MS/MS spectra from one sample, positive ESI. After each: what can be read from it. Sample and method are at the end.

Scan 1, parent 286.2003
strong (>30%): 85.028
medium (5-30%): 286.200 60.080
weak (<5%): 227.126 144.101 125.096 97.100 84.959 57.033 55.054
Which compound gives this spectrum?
Composition C15H28NO4+; not identified further. Likely class: Fatty Acyls. Elutes at 716 s.
Peaks: m/z 60.080 C3H10N+ | m/z 85.028 C4H5O2+ | m/z 286.200 C15H28NO4+ precursor

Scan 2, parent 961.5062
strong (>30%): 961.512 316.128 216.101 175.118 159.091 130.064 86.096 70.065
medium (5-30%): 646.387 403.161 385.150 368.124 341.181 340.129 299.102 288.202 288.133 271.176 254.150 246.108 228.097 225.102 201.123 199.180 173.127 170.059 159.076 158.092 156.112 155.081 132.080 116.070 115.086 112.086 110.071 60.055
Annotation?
Likely formula C43H68N12O13 ([M+H]+, ion C43H69N12O13+). Likely class: Polypeptides. Elutes at 716 s.
Peaks: m/z 70.065 C4H8N+ | m/z 86.096 C5H12N+ | m/z 110.071 C5H8N3+ | m/z 112.086 C5H10N3+ | m/z 115.086 C5H11N2O+ | m/z 116.070 C5H10NO2+ | m/z 130.064 C9H8N+ | m/z 132.080 C9H10N+ | m/z 155.081 C7H11N2O2+ | m/z 156.112 C7H14N3O+ | m/z 158.092 C6H12N3O2+ | m/z 159.076 C6H11N2O3+ | m/z 159.091 C10H11N2+ | m/z 170.059 C11H8NO+ | m/z 173.127 C8H17N2O2+ | m/z 175.118 C6H15N4O2+ | m/z 199.180 C11H23N2O+ | m/z 201.123 C9H17N2O3+ | m/z 216.101 C13H14NO2+ | m/z 246.108 C10H12N7O+ | m/z 288.133 C17H20O4+• | m/z 299.102 C17H11N6+ | m/z 316.128 C17H14N7+ | m/z 341.181 C16H21N8O+ | m/z 961.512 C43H69N12O13+ precursor

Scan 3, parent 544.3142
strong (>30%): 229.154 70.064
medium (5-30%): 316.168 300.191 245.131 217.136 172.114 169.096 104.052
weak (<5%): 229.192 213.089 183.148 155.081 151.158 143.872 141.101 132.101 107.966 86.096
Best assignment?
Likely formula C25H45N5O6S ([M+H]+, ion C25H46N5O6S+). Likely class: Polypeptides. Elutes at 717 s.
Peaks: m/z 70.064 C4H8N+ | m/z 104.052 C4H10NS+ | m/z 141.101 C7H13N2O+ | m/z 169.096 C8H13N2O2+ | m/z 172.114 C9H18NS+ | m/z 217.136 C10H21N2OS+ | m/z 229.154 C11H21N2O3+

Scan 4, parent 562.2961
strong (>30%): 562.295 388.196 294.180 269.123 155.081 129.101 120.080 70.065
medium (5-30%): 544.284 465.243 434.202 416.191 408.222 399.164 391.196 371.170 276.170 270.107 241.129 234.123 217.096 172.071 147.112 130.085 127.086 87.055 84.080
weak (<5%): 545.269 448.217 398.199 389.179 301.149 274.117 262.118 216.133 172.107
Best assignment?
Likely formula C26H39N7O7 ([M+H]+, ion C26H40N7O7+). Likely class: Polypeptides. Elutes at 718 s.
Peaks: m/z 70.065 C4H8N+ | m/z 84.080 C5H10N+ | m/z 87.055 C3H7N2O+ | m/z 120.080 C8H10N+ | m/z 127.086 C6H11N2O+ | m/z 129.101 C6H13N2O+ | m/z 130.085 C6H12NO2+ | m/z 147.112 C6H15N2O2+ | m/z 155.081 C7H11N2O2+ | m/z 172.071 C6H10N3O3+ | m/z 172.107 C7H14N3O2+ | m/z 217.096 C12H13N2O2+ | m/z 234.123 C12H16N3O2+ | m/z 269.123 C11H17N4O4+ | m/z 294.180 C15H24N3O3+ | m/z 408.222 C19H30N5O5+ | m/z 465.243 C21H33N6O6+ (loss of C5H7NO) | m/z 544.284 C26H38N7O6+ (loss of H2O) | m/z 562.295 C26H40N7O7+ precursor
Ranked candidates for C26H39N7O7 [M+H]+: 0.22 NCCCCC(NC(=O)C(Cc1ccccc1)NC(=O)C(CC(N)=O)NC(=O)CNC(=O)C1CCCN1)C(=O)O (in silico) | 0.78 other

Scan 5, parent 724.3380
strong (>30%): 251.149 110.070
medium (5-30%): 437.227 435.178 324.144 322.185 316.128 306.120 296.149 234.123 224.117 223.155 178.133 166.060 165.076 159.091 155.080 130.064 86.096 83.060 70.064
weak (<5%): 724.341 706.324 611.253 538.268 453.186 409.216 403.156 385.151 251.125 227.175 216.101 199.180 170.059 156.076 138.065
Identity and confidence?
Likely formula C34H45N9O9 ([M+H]+, ion C34H46N9O9+). Likely class: Carboxylic acids and derivatives. Elutes at 729 s.
Peaks: m/z 70.064 C4H8N+ | m/z 83.060 C4H7N2+ | m/z 86.096 C5H12N+ | m/z 110.070 C5H8N3+ | m/z 130.064 C9H8N+ | m/z 155.080 C7H11N2O2+ | m/z 159.091 C10H11N2+ | m/z 165.076 C7H9N4O+ | m/z 166.060 C7H8N3O2+ | m/z 170.059 C11H8NO+ | m/z 178.133 C10H16N3+ | m/z 224.117 C14H14N3+ | m/z 234.123 C12H16N3O2+ | m/z 251.149 C12H19N4O2+ | m/z 296.149 C16H18N5O+ | m/z 322.185 C15H24N5O3+ | m/z 324.144 C17H18N5O2+ | m/z 435.178 C26H27O6+ | m/z 437.227 C23H29N6O3+ | m/z 611.253 C28H35N8O8+ | m/z 724.341 C34H46N9O9+ precursor

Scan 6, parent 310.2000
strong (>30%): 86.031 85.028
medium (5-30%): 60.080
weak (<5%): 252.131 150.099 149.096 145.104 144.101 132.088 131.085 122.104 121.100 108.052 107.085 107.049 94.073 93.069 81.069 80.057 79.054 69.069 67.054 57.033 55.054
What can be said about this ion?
Lipid: CAR 10:3 (C17H27NO4, [M+H]+). Elutes at 731 s.
Peaks: m/z 60.080 C3H10N+ | m/z 85.028 C4H5O2+ | m/z 93.069 C7H9+ | m/z 121.100 C9H13+

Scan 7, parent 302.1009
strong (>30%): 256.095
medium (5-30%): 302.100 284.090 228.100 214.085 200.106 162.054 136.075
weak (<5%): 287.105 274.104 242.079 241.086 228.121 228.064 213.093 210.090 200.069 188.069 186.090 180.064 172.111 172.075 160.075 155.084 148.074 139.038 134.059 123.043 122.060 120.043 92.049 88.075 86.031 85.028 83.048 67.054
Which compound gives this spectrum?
Likely formula C16H15NO5 ([M+H]+, ion C16H16NO5+). Elutes at 733 s.
Peaks: m/z 136.075 C8H10NO+ | m/z 162.054 C9H8NO2+ | m/z 180.064 C9H10NO3+ | m/z 186.090 C12H12NO+ | m/z 188.069 C11H10NO2+ | m/z 200.106 C13H14NO+ | m/z 214.085 C13H12NO2+ (loss of C3H4O3) | m/z 228.100 C14H14NO2+ (loss of C2H2O3) | m/z 256.095 C15H14NO3+ (loss of CH2O2) | m/z 284.090 C16H14NO4+ (loss of H2O) | m/z 302.100 C16H16NO5+ precursor

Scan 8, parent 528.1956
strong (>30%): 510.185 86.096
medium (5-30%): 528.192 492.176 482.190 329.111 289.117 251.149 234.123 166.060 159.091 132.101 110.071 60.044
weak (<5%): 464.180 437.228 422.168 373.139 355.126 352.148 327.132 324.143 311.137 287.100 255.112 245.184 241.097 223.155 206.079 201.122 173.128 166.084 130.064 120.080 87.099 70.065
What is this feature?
Level 4: C25H27F2N7O2S | [M+H]+. Elutes at 733 s.
Peaks: m/z 60.044 C2H6NO+ | m/z 70.065 C4H8N+ | m/z 86.096 C5H12N+ | m/z 110.071 C5H8N3+ | m/z 132.101 C6H14NO2+ | m/z 166.060 C7H8N3O2+ | m/z 173.128 C8H17N2O2+ | m/z 234.123 C12H16N3O2+ | m/z 251.149 C12H19N4O2+ | m/z 289.117 C16H13N6+ | m/z 324.143 C17H18N5O2+ | m/z 482.190 C24H26F2N7S+ (loss of CH2O2) | m/z 492.176 C25H24F2N7S+ (loss of 2 H2O) | m/z 510.185 C25H26F2N7OS+ (loss of H2O) | m/z 528.192 C25H28F2N7O2S+ precursor

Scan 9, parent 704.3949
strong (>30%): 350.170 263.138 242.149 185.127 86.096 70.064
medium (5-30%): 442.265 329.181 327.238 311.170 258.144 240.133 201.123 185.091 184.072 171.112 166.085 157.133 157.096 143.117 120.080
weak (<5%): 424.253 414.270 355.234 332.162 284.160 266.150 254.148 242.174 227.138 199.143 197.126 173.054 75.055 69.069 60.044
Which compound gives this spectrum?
Likely formula C34H53N7O9 ([M+H]+, ion C34H54N7O9+). Likely class: Polypeptides. Elutes at 734 s.
Peaks: m/z 70.064 C4H8N+ | m/z 86.096 C5H12N+ | m/z 120.080 C8H10N+ | m/z 143.117 C7H15N2O+ | m/z 157.096 C7H13N2O2+ | m/z 157.133 C8H17N2O+ | m/z 166.085 C9H12NO2+ | m/z 171.112 C8H15N2O2+ | m/z 185.091 C8H13N2O3+ | m/z 185.127 C9H17N2O2+ | m/z 201.123 C9H17N2O3+ | m/z 240.133 C11H18N3O3+ | m/z 242.149 C11H20N3O3+ | m/z 254.148 C12H20N3O3+ | m/z 263.138 C14H19N2O3+ | m/z 311.170 C14H23N4O4+ | m/z 355.234 C22H31N2O2+

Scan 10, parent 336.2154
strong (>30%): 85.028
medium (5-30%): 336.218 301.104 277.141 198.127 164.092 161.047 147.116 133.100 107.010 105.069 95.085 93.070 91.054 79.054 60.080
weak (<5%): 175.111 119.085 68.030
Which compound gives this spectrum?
Composition C19H30NO4+; not identified further. Likely class: Fatty Acyls. Elutes at 737 s.
Peaks: m/z 60.080 C3H10N+ | m/z 79.054 C6H7+ | m/z 85.028 C4H5O2+ | m/z 91.054 C7H7+ | m/z 93.070 C7H9+ | m/z 95.085 C7H11+ | m/z 105.069 C8H9+ | m/z 119.085 C9H11+ | m/z 133.100 C10H13+ | m/z 147.116 C11H15+ | m/z 175.111 C12H15O+ | m/z 277.141 C16H21O4+ (loss of C3H9N) | m/z 336.218 C19H30NO4+ precursor

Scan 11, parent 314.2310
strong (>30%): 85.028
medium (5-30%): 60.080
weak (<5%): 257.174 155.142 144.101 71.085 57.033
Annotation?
Composition C17H32NO4+; not identified further. Likely class: Fatty Acyls. Elutes at 740 s.
Peaks: m/z 60.080 C3H10N+ | m/z 85.028 C4H5O2+

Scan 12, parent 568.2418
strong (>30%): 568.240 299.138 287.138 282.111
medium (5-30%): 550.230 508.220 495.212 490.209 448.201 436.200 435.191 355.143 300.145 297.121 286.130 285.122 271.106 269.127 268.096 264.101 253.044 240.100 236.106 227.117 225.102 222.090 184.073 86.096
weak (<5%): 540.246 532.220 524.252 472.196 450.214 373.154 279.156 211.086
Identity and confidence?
Likely formula C33H33N3O6 ([M+H]+, ion C33H34N3O6+). Likely class: Tetrapyrroles and derivatives. Elutes at 740 s.
Peaks: m/z 86.096 C5H12N+ | m/z 211.086 C13H11N2O+ | m/z 222.090 C15H12NO+ | m/z 227.117 C14H15N2O+ | m/z 240.100 C15H14NO2+ | m/z 253.044 C10H9N2O6+ | m/z 264.101 C17H14NO2+ | m/z 269.127 C16H17N2O2+ | m/z 271.106 C15H15N2O3+ | m/z 282.111 C17H16NO3+ | m/z 285.122 C16H17N2O3+ | m/z 287.138 C16H19N2O3+ | m/z 297.121 C17H17N2O3+ | m/z 299.138 C17H19N2O3+ | m/z 300.145 C17H20N2O3+• | m/z 436.200 C28H26N3O2+ | m/z 450.214 C29H28N3O2+ | m/z 490.209 C31H28N3O3+ (loss of C2H6O3) | m/z 495.212 C32H31O5+ (loss of CH3N3O) | m/z 508.220 C31H30N3O4+ (loss of C2H4O2) | m/z 524.252 C32H34N3O4+ (loss of CO2) | m/z 532.220 C33H30N3O4+ (loss of 2 H2O) | m/z 540.246 C32H34N3O5+ (loss of CO) | m/z 550.230 C33H32N3O5+ (loss of H2O) | m/z 568.240 C33H34N3O6+ precursor

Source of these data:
Source: Homo sapiens
Instrument: Orbitrap Fusion Lumos
Sample metadata: extract: cold ethanol protein precipitation; material: plasma (NIST RM 8231 suite); method: C18 HSS T3, positive mode; group: suite 3 material B
Project: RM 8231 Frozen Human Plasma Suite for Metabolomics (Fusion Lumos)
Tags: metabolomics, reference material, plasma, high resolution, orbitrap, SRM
